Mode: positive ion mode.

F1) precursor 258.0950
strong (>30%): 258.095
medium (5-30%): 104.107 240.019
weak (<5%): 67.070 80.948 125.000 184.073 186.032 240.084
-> The ion is C9H17NNaO6+. This ion alone may not settle the call. Estimated probability 0.93. Observed at 2.6 min.
Peak assignments: m/z 258.095 C9H17NNaO6+ precursor; m/z 240.084 C9H15NNaO5+ (H2O lost); m/z 104.107 C5H14NO+

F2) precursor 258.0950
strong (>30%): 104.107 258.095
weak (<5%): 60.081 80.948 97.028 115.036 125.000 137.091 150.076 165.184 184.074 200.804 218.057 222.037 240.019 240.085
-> The ion is C9H17NNaO6+. This ion alone may not settle the call. Estimated probability 0.95. Observed at 3.0 min.
Peak assignments: m/z 258.095 C9H17NNaO6+ precursor; m/z 240.085 C9H15NNaO5+ (H2O lost); m/z 184.074 C9H12O4+•; m/z 104.107 C5H14NO+; m/z 60.081 C3H10N+

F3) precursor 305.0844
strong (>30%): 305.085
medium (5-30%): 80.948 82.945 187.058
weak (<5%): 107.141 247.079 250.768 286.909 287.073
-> Ion C10H18NaO9+, likely [M+Na]+ of C10H18O9; structure open. Estimated probability 0.91. Observed at 3.9 min.
Peak assignments: m/z 305.085 C10H18NaO9+ precursor; m/z 287.073 C10H16NaO8+ (H2O lost); m/z 247.079 C8H16NaO7+ (C2H2O2 lost); m/z 187.058 C6H12NaO5+

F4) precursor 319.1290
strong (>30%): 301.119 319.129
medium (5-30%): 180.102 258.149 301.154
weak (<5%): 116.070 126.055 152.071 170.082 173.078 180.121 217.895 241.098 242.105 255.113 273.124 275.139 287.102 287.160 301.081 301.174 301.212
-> The ion is C16H19N2O5+. Estimated probability 1.00. Observed at 7.1 min.
Peak assignments: m/z 319.129 C16H19N2O5+ precursor; m/z 301.119 C16H17N2O4+ (H2O lost); m/z 275.139 C15H19N2O3+ (CO2 lost); m/z 273.124 C15H17N2O3+ (CH2O2 lost); m/z 241.098 C14H13N2O2+ (C2H6O3 lost); m/z 180.102 C10H14NO2+; m/z 170.082 C8H12NO3+

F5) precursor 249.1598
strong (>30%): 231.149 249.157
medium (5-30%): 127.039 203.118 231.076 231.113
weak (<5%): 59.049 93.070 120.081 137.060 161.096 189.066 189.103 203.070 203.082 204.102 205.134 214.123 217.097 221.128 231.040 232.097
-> The ion is C14H21N2O2+. Estimated probability 1.00. Observed at 7.3 min.
Peak assignments: m/z 249.157 C14H21N2O2+ precursor; m/z 231.149 C14H19N2O+ (H2O lost); m/z 214.123 C14H16NO+ (H2O + NH3 lost); m/z 203.118 C12H15N2O+ (C2H6O lost); m/z 59.049 C3H7O+

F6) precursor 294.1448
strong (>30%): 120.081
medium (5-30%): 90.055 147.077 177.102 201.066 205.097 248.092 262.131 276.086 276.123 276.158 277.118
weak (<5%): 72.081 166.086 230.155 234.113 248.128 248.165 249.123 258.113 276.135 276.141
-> Ion C14H20N3O4+, likely [M+H]+ of C14H19N3O4; structure open. Estimated probability 0.93. Observed at 7.3 min.
Peak assignments: m/z 276.135 C14H18N3O3+ (H2O lost); m/z 249.123 C13H17N2O3+ (CH3NO lost); m/z 248.092 C13H14NO4+ (CH6N2 lost); m/z 205.097 C11H13N2O2+ (C3H7NO2 lost); m/z 201.066 C11H9N2O2+ (C3H11NO2 lost); m/z 177.102 C10H13N2O+; m/z 166.086 C9H12NO2+; m/z 147.077 C5H11N2O3+; m/z 120.081 C8H10N+; m/z 90.055 C3H8NO2+

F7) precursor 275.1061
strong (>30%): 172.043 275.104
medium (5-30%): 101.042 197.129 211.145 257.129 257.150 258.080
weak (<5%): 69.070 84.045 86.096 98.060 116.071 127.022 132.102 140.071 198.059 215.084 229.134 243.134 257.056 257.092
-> Tentative composition C11H19N2O4S+. Estimated probability 0.75. Observed at 7.4 min.
Peak assignments: m/z 275.104 C11H19N2O4S+ precursor; m/z 258.080 C11H16NO4S+ (NH3 lost); m/z 243.134 C11H19N2O4+ (S lost); m/z 211.145 C11H19N2O2+ (O2S lost); m/z 197.129 C10H17N2O2+ (CH2O2S lost); m/z 172.043 C7H10NO2S+; m/z 140.071 C7H10NO2+; m/z 101.042 C5H9S+; m/z 98.060 C5H8NO+

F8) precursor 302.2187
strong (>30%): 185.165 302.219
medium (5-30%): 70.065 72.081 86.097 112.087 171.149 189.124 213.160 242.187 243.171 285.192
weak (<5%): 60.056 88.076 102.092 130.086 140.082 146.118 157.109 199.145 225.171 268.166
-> Ion C13H28N5O3+, likely [M+H]+ of C13H27N5O3; structure open. Class: Carboxylic acids and derivatives. Estimated probability 0.98. Observed at 7.5 min.
Peak assignments: m/z 302.219 C13H28N5O3+ precursor; m/z 285.192 C13H25N4O3+ (NH3 lost); m/z 243.171 C12H23N2O3+ (CH5N3 lost); m/z 242.187 C12H24N3O2+ (CH4N2O lost); m/z 225.171 C11H21N4O+ (C2H7NO2 lost); m/z 213.160 C11H21N2O2+ (C2H7N3O lost); m/z 199.145 C10H19N2O2+; m/z 189.124 C8H17N2O3+; m/z 185.165 C10H21N2O+; m/z 171.149 C9H19N2O+; m/z 157.109 C6H13N4O+; m/z 146.118 C7H16NO2+; m/z 140.082 C6H10N3O+; m/z 130.086 C6H12NO2+; m/z 112.087 C5H10N3+; m/z 102.092 C5H12NO+; m/z 88.076 C4H10NO+; m/z 86.097 C5H12N+; m/z 72.081 C4H10N+; m/z 70.065 C4H8N+

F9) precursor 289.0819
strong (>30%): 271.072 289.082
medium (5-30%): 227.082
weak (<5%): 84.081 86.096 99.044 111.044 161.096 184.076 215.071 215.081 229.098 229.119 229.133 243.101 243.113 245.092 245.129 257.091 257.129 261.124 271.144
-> Tentative composition C14H13N2O5+. Estimated probability 0.89. Observed at 7.6 min.
Peak assignments: m/z 289.082 C14H13N2O5+ precursor; m/z 271.072 C14H11N2O4+ (H2O lost); m/z 227.082 C13H11N2O2+ (CH2O3 lost); m/z 184.076 C12H10NO+

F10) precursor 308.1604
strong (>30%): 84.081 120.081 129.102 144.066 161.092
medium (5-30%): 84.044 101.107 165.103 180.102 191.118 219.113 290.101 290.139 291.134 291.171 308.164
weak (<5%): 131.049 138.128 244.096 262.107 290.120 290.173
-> Level 3: related to the [M+H]+ ion of Phe-Gln, NC(=O)CCC(NC(=O)C(N)Cc1ccccc1)C(=O)O, with +CH2 (+14.0157 Da). That gives C15H21N3O4 ([M+H]+). The formula is firmer than the structure. Observed at 7.7 min.
Peak assignments: m/z 308.164 C15H22N3O4+ precursor; m/z 291.134 C15H19N2O4+ (NH3 lost); m/z 219.113 C12H15N2O2+ (C3H7NO2 lost); m/z 191.118 C11H15N2O+; m/z 165.103 C9H13N2O+; m/z 161.092 C6H13N2O3+; m/z 144.066 C6H10NO3+; m/z 131.049 C9H7O+; m/z 129.102 C6H13N2O+; m/z 120.081 C8H10N+; m/z 101.107 C5H13N2+; m/z 84.081 C5H10N+; m/z 84.044 C4H6NO+

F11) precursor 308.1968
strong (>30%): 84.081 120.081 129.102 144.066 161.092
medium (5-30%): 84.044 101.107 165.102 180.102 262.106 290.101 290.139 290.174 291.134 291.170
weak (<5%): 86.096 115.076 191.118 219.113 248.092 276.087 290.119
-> Ion C16H26N3O3+, likely [M+H]+ of C16H25N3O3; structure open. Class: Carboxylic acids and derivatives. Estimated probability 0.97. Observed at 7.7 min.
Peak assignments: m/z 291.170 C16H23N2O3+ (NH3 lost); m/z 191.118 C11H15N2O+; m/z 180.102 C10H14NO2+; m/z 165.102 C9H13N2O+; m/z 161.092 C6H13N2O3+; m/z 144.066 C6H10NO3+; m/z 129.102 C6H13N2O+; m/z 120.081 C8H10N+; m/z 101.107 C5H13N2+; m/z 84.081 C5H10N+; m/z 84.044 C4H6NO+
Ranked candidates for C16H25N3O3 [M+H]+: COC(=O)C(Cc1ccccc1)NC(=O)C(N)CCCCN (0.44); 2-[[(2R)-2,6-diaminohexanoyl]amino]-4-phenylbutanoic acid, NCCCCC(N)C(=O)NC(CCc1ccccc1)C(=O)O (0.03); none of these (0.53)

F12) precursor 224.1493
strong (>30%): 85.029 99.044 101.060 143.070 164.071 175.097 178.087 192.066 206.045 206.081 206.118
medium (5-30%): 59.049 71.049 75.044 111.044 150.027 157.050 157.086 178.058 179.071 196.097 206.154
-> Ion C9H22NO5+, likely [M+NH4]+ of C9H18O5; structure open. Class: Organooxygen compounds. Estimated probability 0.92. Observed at 7.7 min.
Peak assignments: m/z 175.097 C8H15O4+ (CH7NO lost); m/z 157.086 C8H13O3+ (CH9NO2 lost); m/z 143.070 C7H11O3+ (C2H11NO2 lost); m/z 111.044 C6H7O2+; m/z 101.060 C5H9O2+; m/z 99.044 C5H7O2+; m/z 85.029 C4H5O2+; m/z 75.044 C3H7O2+; m/z 71.049 C4H7O+; m/z 59.049 C3H7O+

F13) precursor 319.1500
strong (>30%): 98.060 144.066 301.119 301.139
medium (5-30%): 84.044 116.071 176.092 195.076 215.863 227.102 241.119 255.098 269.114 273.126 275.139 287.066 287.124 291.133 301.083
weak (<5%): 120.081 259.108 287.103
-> Ion C13H23N2O7+, likely [M+H]+ of C13H22N2O7; structure open. Class: Carboxylic acids and derivatives. Estimated probability 0.95. Observed at 7.7 min.
Peak assignments: m/z 301.139 C13H21N2O6+ (H2O lost); m/z 287.124 C12H19N2O6+ (CH4O lost); m/z 269.114 C12H17N2O5+ (CH6O2 lost); m/z 255.098 C11H15N2O5+ (C2H8O2 lost); m/z 241.119 C11H17N2O4+ (C2H6O3 lost); m/z 227.102 C10H15N2O4+ (C3H8O3 lost); m/z 176.092 C7H14NO4+; m/z 144.066 C6H10NO3+; m/z 120.081 C8H10N+; m/z 116.071 C5H10NO2+; m/z 98.060 C5H8NO+; m/z 84.044 C4H6NO+
Ranked candidates for C13H22N2O7 [M+H]+: COC(=O)CCC(N)C(=O)NC(CCC(=O)OC)C(=O)OC (0.27); COC(=O)CCC(NC(=O)CCC(N)C(=O)OC)C(=O)OC (0.06); none of these (0.67)

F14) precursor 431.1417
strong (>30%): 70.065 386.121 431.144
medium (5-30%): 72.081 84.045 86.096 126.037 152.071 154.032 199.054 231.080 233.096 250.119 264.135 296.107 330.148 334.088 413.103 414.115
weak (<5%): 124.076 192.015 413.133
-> Ion C17H27N4O5S2+, likely [M+H]+ of C17H26N4O5S2; structure open. Class: Carboxylic acids and derivatives. Estimated probability 0.93. Observed at 7.7 min.
Peak assignments: m/z 431.144 C17H27N4O5S2+ precursor; m/z 414.115 C17H24N3O5S2+ (NH3 lost); m/z 386.121 C16H24N3O4S2+ (CH3NO lost); m/z 330.148 C14H24N3O4S+; m/z 296.107 C13H18N3O3S+; m/z 264.135 C13H18N3O3+; m/z 250.119 C12H16N3O3+; m/z 192.015 C6H10NO2S2+; m/z 154.032 C7H8NOS+; m/z 152.071 C8H10NO2+; m/z 126.037 C6H8NS+; m/z 124.076 C7H10NO+; m/z 86.096 C5H12N+; m/z 84.045 C4H6NO+; m/z 72.081 C4H10N+; m/z 70.065 C4H8N+

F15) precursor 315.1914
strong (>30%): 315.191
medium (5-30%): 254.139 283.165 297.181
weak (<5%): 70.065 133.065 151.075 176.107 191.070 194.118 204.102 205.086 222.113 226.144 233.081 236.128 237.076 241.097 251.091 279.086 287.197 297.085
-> Tentative composition C15H27N2O5+. Estimated probability 0.67. Observed at 7.8 min.
Peak assignments: m/z 315.191 C15H27N2O5+ precursor; m/z 297.181 C15H25N2O4+ (H2O lost); m/z 287.197 C14H27N2O4+ (CO lost); m/z 283.165 C14H23N2O4+ (CH4O lost); m/z 254.139 C13H20NO4+ (C2H7NO lost); m/z 236.128 C13H18NO3+ (C2H9NO2 lost); m/z 226.144 C12H20NO3+ (C3H7NO2 lost); m/z 222.113 C12H16NO3+ (C3H11NO2 lost); m/z 205.086 C12H13O3+; m/z 204.102 C12H14NO2+; m/z 194.118 C11H16NO2+; m/z 151.075 C9H11O2+; m/z 133.065 C9H9O+; m/z 70.065 C4H8N+

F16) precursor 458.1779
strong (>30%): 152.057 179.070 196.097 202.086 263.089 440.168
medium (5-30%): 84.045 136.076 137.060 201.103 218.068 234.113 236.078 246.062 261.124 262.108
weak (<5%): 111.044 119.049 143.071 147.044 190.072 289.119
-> Ion C20H24N7O6+, likely [M+H]+ of C20H23N7O6; structure open. Class: Carboxylic acids and derivatives. Estimated probability 0.90. Observed at 7.9 min.
Peak assignments: m/z 440.168 C20H22N7O5+ (H2O lost); m/z 289.119 C15H17N2O4+; m/z 263.089 C10H11N6O3+; m/z 262.108 C14H16NO4+; m/z 261.124 C14H17N2O3+; m/z 246.062 C10H8N5O3+; m/z 236.078 C9H10N5O3+; m/z 234.113 C13H16NO3+; m/z 218.068 C9H8N5O2+; m/z 202.086 C12H12NO2+; m/z 201.103 C12H13N2O+; m/z 196.097 C10H14NO3+; m/z 179.070 C10H11O3+; m/z 152.057 C5H6N5O+; m/z 147.044 C9H7O2+; m/z 137.060 C8H9O2+; m/z 136.076 C8H10NO+; m/z 111.044 C6H7O2+; m/z 84.045 C4H6NO+

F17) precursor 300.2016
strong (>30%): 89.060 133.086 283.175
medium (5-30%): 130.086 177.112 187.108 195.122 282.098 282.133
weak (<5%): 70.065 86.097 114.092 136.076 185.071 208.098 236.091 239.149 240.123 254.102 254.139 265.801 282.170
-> The ion is C12H30NO7+. Class: Organooxygen compounds. Estimated probability 1.00. Observed at 7.9 min.
Peak assignments: m/z 283.175 C12H27O7+ (NH3 lost); m/z 239.149 C10H23O6+ (C2H7NO lost); m/z 195.122 C8H19O5+; m/z 133.086 C6H13O3+; m/z 89.060 C4H9O2+

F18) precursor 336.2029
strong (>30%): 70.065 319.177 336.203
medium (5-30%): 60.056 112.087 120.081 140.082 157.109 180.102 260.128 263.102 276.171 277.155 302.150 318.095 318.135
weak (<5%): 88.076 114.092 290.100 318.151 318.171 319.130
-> Ion C16H26N5O3+, likely [M+H]+ of C16H25N5O3; structure open. Class: Carboxylic acids and derivatives. Estimated probability 0.98. Observed at 7.9 min.
Peak assignments: m/z 336.203 C16H26N5O3+ precursor; m/z 319.177 C16H23N4O3+ (NH3 lost); m/z 277.155 C15H21N2O3+ (CH5N3 lost); m/z 276.171 C15H22N3O2+ (CH4N2O lost); m/z 180.102 C10H14NO2+; m/z 157.109 C6H13N4O+; m/z 140.082 C6H10N3O+; m/z 120.081 C8H10N+; m/z 112.087 C5H10N3+; m/z 88.076 C4H10NO+; m/z 70.065 C4H8N+

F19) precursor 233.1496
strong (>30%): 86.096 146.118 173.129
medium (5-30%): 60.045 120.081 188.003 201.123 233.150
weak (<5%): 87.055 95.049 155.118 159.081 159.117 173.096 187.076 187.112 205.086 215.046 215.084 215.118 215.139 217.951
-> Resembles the [M+H]+ spectrum of Serylleucine (CC(C)CC(NC(=O)C(N)CO)C(=O)O, m/z 219.1339); the precursor differs by +CH2. Likely C10H20N2O4, observed as [M+H]+. Reads as one more CH2 (methylated form or homolog). The formula is firmer than the structure. Observed at 8.0 min.
Peak assignments: m/z 233.150 C10H21N2O4+ precursor; m/z 215.139 C10H19N2O3+ (H2O lost); m/z 201.123 C9H17N2O3+ (CH4O lost); m/z 173.129 C8H17N2O2+ (C2H4O2 lost); m/z 155.118 C8H15N2O+ (C2H6O3 lost); m/z 146.118 C7H16NO2+ (C3H5NO2 lost); m/z 87.055 C3H7N2O+; m/z 86.096 C5H12N+; m/z 60.045 C2H6NO+

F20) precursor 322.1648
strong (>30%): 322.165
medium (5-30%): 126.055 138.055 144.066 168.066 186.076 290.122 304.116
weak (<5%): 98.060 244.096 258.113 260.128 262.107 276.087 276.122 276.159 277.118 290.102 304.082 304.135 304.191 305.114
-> The ion is C17H24NO5+. Estimated probability 0.98. Observed at 8.2 min.
Peak assignments: m/z 322.165 C17H24NO5+ precursor; m/z 262.107 C14H16NO4+ (C3H8O lost); m/z 260.128 C15H18NO3+ (C2H6O2 lost); m/z 258.113 C15H16NO3+ (C2H8O2 lost); m/z 244.096 C14H14NO3+ (C3H10O2 lost); m/z 186.076 C8H12NO4+; m/z 168.066 C8H10NO3+; m/z 144.066 C6H10NO3+; m/z 138.055 C7H8NO2+; m/z 126.055 C6H8NO2+; m/z 98.060 C5H8NO+

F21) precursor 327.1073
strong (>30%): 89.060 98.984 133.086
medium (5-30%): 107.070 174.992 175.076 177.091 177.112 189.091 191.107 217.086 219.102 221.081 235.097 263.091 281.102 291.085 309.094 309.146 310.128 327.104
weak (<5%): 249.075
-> Ion C15H19O8+, likely [M+H]+ of C15H18O8; structure open. Estimated probability 0.97. Observed at 8.5 min.
Peak assignments: m/z 281.102 C14H17O6+ (CH2O2 lost); m/z 263.091 C14H15O5+ (CH2O2 + H2O lost); m/z 249.075 C13H13O5+ (C2H6O3 lost); m/z 235.097 C13H15O4+ (C2H4O4 lost); m/z 221.081 C12H13O4+; m/z 219.102 C13H15O3+; m/z 217.086 C13H13O3+; m/z 191.107 C12H15O2+; m/z 189.091 C12H13O2+; m/z 177.091 C11H13O2+; m/z 175.076 C11H11O2+; m/z 133.086 C6H13O3+; m/z 107.070 C4H11O3+; m/z 89.060 C4H9O2+

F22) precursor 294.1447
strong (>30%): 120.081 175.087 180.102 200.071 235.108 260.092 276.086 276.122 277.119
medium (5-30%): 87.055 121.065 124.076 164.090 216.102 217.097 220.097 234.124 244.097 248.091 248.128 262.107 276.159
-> Ion C14H20N3O4+, likely [M+H]+ of C14H19N3O4; structure open. Class: Carboxylic acids and derivatives. Estimated probability 0.97. Observed at 8.7 min.
Peak assignments: m/z 277.119 C14H17N2O4+ (NH3 lost); m/z 248.091 C13H14NO4+ (CH6N2 lost); m/z 235.108 C12H15N2O3+ (C2H5NO lost); m/z 234.124 C12H16N3O2+ (C2H4O2 lost); m/z 220.097 C12H14NO3+ (C2H6N2O lost); m/z 217.097 C12H13N2O2+ (C2H7NO2 lost); m/z 216.102 C13H14NO2+ (CH6N2O2 lost); m/z 200.071 C12H10NO2+ (C2H10N2O2 lost); m/z 180.102 C10H14NO2+; m/z 175.087 C10H11N2O+; m/z 124.076 C7H10NO+; m/z 121.065 C8H9O+; m/z 120.081 C8H10N+; m/z 87.055 C3H7N2O+
Ranked candidates for C14H19N3O4 [M+H]+: COC(=O)C(Cc1ccccc1)NC(=O)C(N)CC(N)=O (in silico) (0.23); none of these (0.77)

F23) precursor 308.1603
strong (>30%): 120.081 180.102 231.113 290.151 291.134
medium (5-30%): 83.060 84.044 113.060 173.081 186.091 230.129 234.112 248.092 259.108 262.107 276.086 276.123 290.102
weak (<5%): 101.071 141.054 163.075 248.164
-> Ion C15H22N3O4+, likely [M+H]+ of C15H21N3O4; structure open. Class: Carboxylic acids and derivatives. Estimated probability 0.96. Observed at 9.0 min.
Peak assignments: m/z 291.134 C15H19N2O4+ (NH3 lost); m/z 290.151 C15H20N3O3+ (H2O lost); m/z 262.107 C14H16NO4+ (CH6N2 lost); m/z 259.108 C14H15N2O3+ (CH7NO lost); m/z 248.092 C13H14NO4+ (C2H8N2 lost); m/z 234.112 C13H16NO3+ (C2H6N2O lost); m/z 231.113 C13H15N2O2+ (C2H7NO2 lost); m/z 230.129 C13H16N3O+ (C2H6O3 lost); m/z 186.091 C12H12NO+; m/z 180.102 C10H14NO2+; m/z 173.081 C8H13O4+; m/z 163.075 C10H11O2+; m/z 141.054 C7H9O3+; m/z 120.081 C8H10N+; m/z 113.060 C6H9O2+; m/z 101.071 C4H9N2O+; m/z 84.044 C4H6NO+; m/z 83.060 C4H7N2+
Ranked candidates for C15H21N3O4 [M+H]+: COC(=O)C(Cc1ccccc1)NC(=O)C(N)CCC(N)=O (in silico) (0.16); none of these (0.84)

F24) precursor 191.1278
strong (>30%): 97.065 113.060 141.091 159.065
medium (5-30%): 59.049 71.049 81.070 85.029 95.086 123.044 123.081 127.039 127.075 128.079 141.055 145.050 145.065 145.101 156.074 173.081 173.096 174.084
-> Ion C9H19O4+, likely [M+H]+ of C9H18O4; structure open. Estimated probability 0.95. Observed at 9.3 min.
Peak assignments: m/z 141.091 C8H13O2+ (CH6O2 lost); m/z 127.075 C7H11O2+ (C2H8O2 lost); m/z 123.081 C8H11O+ (CH8O3 lost); m/z 113.060 C6H9O2+ (C3H10O2 lost); m/z 97.065 C6H9O+ (C3H10O3 lost); m/z 95.086 C7H11+ (C2H8O4 lost); m/z 85.029 C4H5O2+; m/z 81.070 C6H9+; m/z 71.049 C4H7O+; m/z 59.049 C3H7O+

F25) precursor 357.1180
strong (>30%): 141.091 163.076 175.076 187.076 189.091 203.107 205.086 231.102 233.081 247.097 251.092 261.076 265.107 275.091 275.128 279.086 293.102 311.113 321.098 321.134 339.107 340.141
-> Ion C16H21O9+, likely [M+H]+ of C16H20O9; structure open. Estimated probability 0.95. Observed at 9.4 min.
Peak assignments: m/z 339.107 C16H19O8+ (H2O lost); m/z 321.098 C16H17O7+ (2 H2O lost); m/z 311.113 C15H19O7+ (CH2O2 lost); m/z 293.102 C15H17O6+ (CH2O2 + H2O lost); m/z 279.086 C14H15O6+ (C2H6O3 lost); m/z 275.091 C15H15O5+ (CH6O4 lost); m/z 265.107 C14H17O5+ (C2H4O4 lost); m/z 261.076 C14H13O5+ (C2H8O4 lost); m/z 251.092 C13H15O5+; m/z 247.097 C14H15O4+; m/z 233.081 C13H13O4+; m/z 231.102 C14H15O3+; m/z 205.086 C12H13O3+; m/z 203.107 C13H15O2+; m/z 189.091 C12H13O2+; m/z 187.076 C12H11O2+; m/z 175.076 C11H11O2+; m/z 163.076 C10H11O2+; m/z 141.091 C8H13O2+

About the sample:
Source given for the study: environmental samples
Preparation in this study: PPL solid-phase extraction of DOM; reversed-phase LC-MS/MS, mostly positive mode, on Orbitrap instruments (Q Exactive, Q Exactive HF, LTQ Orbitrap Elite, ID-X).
Run details: material: algae extract 15% in marine DOM; method: laboratory 24; extract: PPL solid-phase extraction
Dataset: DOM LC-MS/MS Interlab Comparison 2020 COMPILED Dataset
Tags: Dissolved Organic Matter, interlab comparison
